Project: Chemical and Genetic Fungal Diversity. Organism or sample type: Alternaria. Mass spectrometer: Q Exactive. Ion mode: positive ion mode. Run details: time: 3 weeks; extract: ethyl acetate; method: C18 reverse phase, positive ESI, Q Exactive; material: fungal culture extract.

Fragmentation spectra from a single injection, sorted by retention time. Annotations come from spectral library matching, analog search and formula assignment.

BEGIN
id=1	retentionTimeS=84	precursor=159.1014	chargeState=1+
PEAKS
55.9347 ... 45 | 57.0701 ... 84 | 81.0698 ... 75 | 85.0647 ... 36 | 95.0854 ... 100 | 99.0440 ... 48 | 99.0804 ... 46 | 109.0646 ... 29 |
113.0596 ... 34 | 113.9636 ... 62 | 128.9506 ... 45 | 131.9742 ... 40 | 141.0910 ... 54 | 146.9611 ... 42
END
Ion C8H15O3+; neutral C8H14O3, RDBE 2; structure open.
Peak formulas, by exact mass: 141.0910: C8H13O2+ (H2O lost); 113.0596: C6H9O2+ (C2H6O lost); 109.0646: C7H9O+ (CH6O2 lost); 99.0804: C6H11O+ (C2H4O2 lost); 99.0440: C5H7O2+ (C3H8O lost); 95.0854: C7H11+ (CH2O2 + H2O lost); 85.0647: C5H9O+ (C3H6O2 lost); 81.0698: C6H9+ (C2H6O3 lost); 57.0701: C4H9+ (C4H6O3 lost)

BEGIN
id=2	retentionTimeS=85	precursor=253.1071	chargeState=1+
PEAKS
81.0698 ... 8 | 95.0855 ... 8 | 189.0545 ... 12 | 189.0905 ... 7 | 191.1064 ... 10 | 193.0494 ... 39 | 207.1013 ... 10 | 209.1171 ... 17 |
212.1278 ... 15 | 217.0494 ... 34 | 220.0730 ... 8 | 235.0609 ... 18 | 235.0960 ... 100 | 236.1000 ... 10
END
C13H17O5+; most likely C13H16O5 as [M+H]+. No structure assigned.
Peak formulas, by exact mass: 235.0960: C13H15O4+ (H2O lost); 209.1171: C12H17O3+ (CO2 lost); 207.1013: C12H15O3+ (CH2O2 lost); 193.0494: C10H9O4+ (C3H8O lost); 191.1064: C12H15O2+ (CH2O3 lost); 189.0905: C12H13O2+ (CH2O2 + H2O lost); 189.0545: C11H9O3+ (C2H8O2 lost); 95.0855: C7H11+ (C6H6O5 lost); 81.0698: C6H9+ (C7H8O5 lost)

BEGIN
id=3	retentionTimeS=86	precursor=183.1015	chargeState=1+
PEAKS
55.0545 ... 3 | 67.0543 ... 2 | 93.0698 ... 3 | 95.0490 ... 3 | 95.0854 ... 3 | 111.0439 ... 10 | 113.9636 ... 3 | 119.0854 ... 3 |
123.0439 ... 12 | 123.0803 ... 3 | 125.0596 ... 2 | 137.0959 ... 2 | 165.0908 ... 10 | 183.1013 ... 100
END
Ion formula C10H15O3+; adduct and structure open.
Peak formulas, by exact mass: 183.1013: C10H15O3+ (precursor); 165.0908: C10H13O2+ (H2O lost); 137.0959: C9H13O+ (CH2O2 lost); 125.0596: C7H9O2+ (C3H6O lost); 123.0803: C8H11O+ (C2H4O2 lost); 123.0439: C7H7O2+ (C3H8O lost); 119.0854: C9H11+ (CH2O2 + H2O lost); 111.0439: C6H7O2+ (C4H8O lost); 95.0854: C7H11+ (C3H4O3 lost); 95.0490: C6H7O+ (C4H8O2 lost); 93.0698: C7H9+ (C3H6O3 lost); 67.0543: C5H7+ (C5H8O3 lost); 55.0545: C4H7+ (C6H8O3 lost)

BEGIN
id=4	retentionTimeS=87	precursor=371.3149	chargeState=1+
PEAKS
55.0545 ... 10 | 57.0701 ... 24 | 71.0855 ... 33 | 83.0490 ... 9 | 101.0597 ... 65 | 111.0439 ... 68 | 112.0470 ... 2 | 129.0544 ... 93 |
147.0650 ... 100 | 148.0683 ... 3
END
C22H42O4, seen as [M+H]+. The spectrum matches Di(2-ethylhexyl) adipate, CCCCC(CC)COC(=O)CCCCC(=O)OCC(CC)CCCC (MSI level 2).
Peak formulas, by exact mass: 147.0650: C6H11O4+; 129.0544: C6H9O3+; 111.0439: C6H7O2+; 101.0597: C5H9O2+; 83.0490: C5H7O+; 71.0855: C5H11+; 57.0701: C4H9+ (piece *CCCC); 55.0545: C4H7+

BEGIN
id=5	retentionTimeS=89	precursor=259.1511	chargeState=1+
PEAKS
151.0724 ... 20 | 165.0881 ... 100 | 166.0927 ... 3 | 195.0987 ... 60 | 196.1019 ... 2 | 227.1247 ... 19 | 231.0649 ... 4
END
C9H19N6O3+; most likely C9H18N6O3 as [M+H]+. No structure assigned.
Peak formulas, by exact mass: 227.1247: C8H15N6O2+ (CH4O lost); 195.0987: C7H11N6O+ (C2H8O2 lost); 165.0881: C6H9N6+ (C3H10O3 lost)
Possible structures for C9H18N6O3 [M+H]+ (probability): COCNc1nc(NCOC)nc(NCOC)n1 0.45; COCNc1nc(N)nc(N(COC)COC)n1 0.24; other 0.31

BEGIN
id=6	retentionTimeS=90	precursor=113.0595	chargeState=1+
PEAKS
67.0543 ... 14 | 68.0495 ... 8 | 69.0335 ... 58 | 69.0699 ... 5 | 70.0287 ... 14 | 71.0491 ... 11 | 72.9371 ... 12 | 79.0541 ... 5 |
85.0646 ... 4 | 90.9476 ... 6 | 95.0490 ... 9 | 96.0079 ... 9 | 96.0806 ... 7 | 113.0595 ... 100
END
Ion formula C6H9O2+; adduct and structure open.
Peak formulas, by exact mass: 113.0595: C6H9O2+ (precursor); 95.0490: C6H7O+ (H2O lost); 85.0646: C5H9O+ (CO lost); 71.0491: C4H7O+ (C2H2O lost); 69.0699: C5H9+ (CO2 lost); 69.0335: C4H5O+ (C2H4O lost); 67.0543: C5H7+ (CH2O2 lost)
Possible structures for C6H10O3 [M+H-H2O]+ (probability): (Hydroxyethyl)methacrylate, C=C(C)C(=O)OCCO 0.14; other 0.86

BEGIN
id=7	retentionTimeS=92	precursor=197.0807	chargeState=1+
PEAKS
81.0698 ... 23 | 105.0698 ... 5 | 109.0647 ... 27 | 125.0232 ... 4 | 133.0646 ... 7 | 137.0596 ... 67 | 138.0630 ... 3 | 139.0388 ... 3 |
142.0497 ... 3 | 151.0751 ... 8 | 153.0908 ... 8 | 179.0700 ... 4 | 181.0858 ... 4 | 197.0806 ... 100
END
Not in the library, but it fragments like Terrein (CCCC1CC(=O)C(=O)C1=O) offset by +42.0106 = +C2H2O. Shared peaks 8, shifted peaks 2. Ion C10H13O4+, neutral C10H12O4. Probably an acetyl group added; the site is not known. The link is tentative.
Peak formulas, by exact mass: 197.0806: C10H13O4+ (precursor); 179.0700: C10H11O3+ (H2O lost); 151.0751: C9H11O2+ (CH2O2 lost); 137.0596: C8H9O2+ (C2H4O2 lost); 133.0646: C9H9O+ (CH2O2 + H2O lost); 109.0647: C7H9O+ (C3H4O3 lost); 81.0698: C6H9+ (C4H4O4 lost)

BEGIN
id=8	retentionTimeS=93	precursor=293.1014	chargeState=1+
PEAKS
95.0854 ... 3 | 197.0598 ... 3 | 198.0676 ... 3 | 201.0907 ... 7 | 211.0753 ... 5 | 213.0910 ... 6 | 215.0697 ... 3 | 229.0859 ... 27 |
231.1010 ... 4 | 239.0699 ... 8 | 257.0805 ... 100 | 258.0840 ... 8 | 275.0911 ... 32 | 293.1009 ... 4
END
C15H16O6, seen as [M+H]+. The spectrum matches Altenuene, COc1cc(O)c2c(c1)C1=CC(O)C(O)CC1(C)OC2=O (MSI level 2). Isomers are not excluded.
Peak formulas, by exact mass: 293.1009: C15H17O6+ (precursor); 275.0911: C15H15O5+ (H2O lost); 257.0805: C15H13O4+ (2 H2O lost); 239.0699: C15H11O3+ (3 H2O lost); 231.1010: C14H15O3+ (CH2O3 lost); 229.0859: C14H13O3+ (CH2O2 + H2O lost); 215.0697: C13H11O3+ (C2H6O3 lost); 213.0910: C14H13O2+ (CH4O4 lost); 211.0753: C14H11O2+ (CH6O4 lost); 201.0907: C13H13O2+ (C2H4O4 lost); 197.0598: C13H9O2+ (C2H8O4 lost)

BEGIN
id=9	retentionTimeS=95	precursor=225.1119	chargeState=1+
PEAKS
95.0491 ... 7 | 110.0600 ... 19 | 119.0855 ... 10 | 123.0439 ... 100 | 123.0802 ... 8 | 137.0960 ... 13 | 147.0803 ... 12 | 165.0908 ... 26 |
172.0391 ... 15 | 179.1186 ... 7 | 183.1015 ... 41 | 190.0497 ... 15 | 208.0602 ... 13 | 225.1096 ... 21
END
C12H17O4+; most likely C12H16O4 as [M+H]+. No structure assigned.
Peak formulas, by exact mass: 225.1096: C12H17O4+ (precursor); 183.1015: C10H15O3+ (C2H2O lost); 165.0908: C10H13O2+ (C2H4O2 lost); 147.0803: C10H11O+ (C2H6O3 lost); 137.0960: C9H13O+ (C3H4O3 lost); 123.0802: C8H11O+ (C4H6O3 lost); 123.0439: C7H7O2+ (C5H10O2 lost); 119.0855: C9H11+ (C3H6O4 lost); 95.0491: C6H7O+ (C6H10O3 lost)

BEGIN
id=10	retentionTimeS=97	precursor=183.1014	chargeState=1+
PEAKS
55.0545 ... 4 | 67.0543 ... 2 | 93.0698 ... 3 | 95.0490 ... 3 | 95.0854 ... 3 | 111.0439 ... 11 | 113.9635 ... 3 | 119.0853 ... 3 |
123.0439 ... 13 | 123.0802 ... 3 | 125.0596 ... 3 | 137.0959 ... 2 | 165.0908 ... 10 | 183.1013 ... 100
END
Ion formula C10H15O3+; adduct and structure open.
Peak formulas, by exact mass: 183.1013: C10H15O3+ (precursor); 165.0908: C10H13O2+ (H2O lost); 137.0959: C9H13O+ (CH2O2 lost); 125.0596: C7H9O2+ (C3H6O lost); 123.0802: C8H11O+ (C2H4O2 lost); 123.0439: C7H7O2+ (C3H8O lost); 119.0853: C9H11+ (CH2O2 + H2O lost); 111.0439: C6H7O2+ (C4H8O lost); 95.0854: C7H11+ (C3H4O3 lost); 95.0490: C6H7O+ (C4H8O2 lost); 93.0698: C7H9+ (C3H6O3 lost); 67.0543: C5H7+ (C5H8O3 lost); 55.0545: C4H7+ (C6H8O3 lost)

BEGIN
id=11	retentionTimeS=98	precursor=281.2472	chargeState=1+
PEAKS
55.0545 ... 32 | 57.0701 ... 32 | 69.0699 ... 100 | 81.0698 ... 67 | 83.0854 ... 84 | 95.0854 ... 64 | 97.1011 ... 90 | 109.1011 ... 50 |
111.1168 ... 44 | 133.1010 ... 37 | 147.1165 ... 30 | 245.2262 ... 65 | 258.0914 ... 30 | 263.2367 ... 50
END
Ion formula C18H33O2+; adduct and structure open.
Peak formulas, by exact mass: 263.2367: C18H31O+ (H2O lost); 245.2262: C18H29+ (2 H2O lost); 147.1165: C11H15+ (C7H18O2 lost); 133.1010: C10H13+ (C8H20O2 lost); 111.1168: C8H15+ (C10H18O2 lost); 109.1011: C8H13+ (C10H20O2 lost); 97.1011: C7H13+ (C11H20O2 lost); 95.0854: C7H11+ (C11H22O2 lost); 83.0854: C6H11+ (C12H22O2 lost); 81.0698: C6H9+; 69.0699: C5H9+; 57.0701: C4H9+; 55.0545: C4H7+

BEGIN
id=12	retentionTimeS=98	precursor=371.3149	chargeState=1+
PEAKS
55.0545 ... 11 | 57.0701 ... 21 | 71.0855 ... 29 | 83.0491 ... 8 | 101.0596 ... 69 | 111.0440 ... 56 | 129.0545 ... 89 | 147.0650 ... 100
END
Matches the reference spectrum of Di(2-ethylhexyl) adipate. Formula C22H42O4, ion [M+H]+, structure CCCCC(CC)COC(=O)CCCCC(=O)OCC(CC)CCCC.
Peak formulas, by exact mass: 147.0650: C6H11O4+; 129.0545: C6H9O3+; 111.0440: C6H7O2+; 101.0596: C5H9O2+; 83.0491: C5H7O+; 71.0855: C5H11+; 57.0701: C4H9+ (piece *CCCC); 55.0545: C4H7+
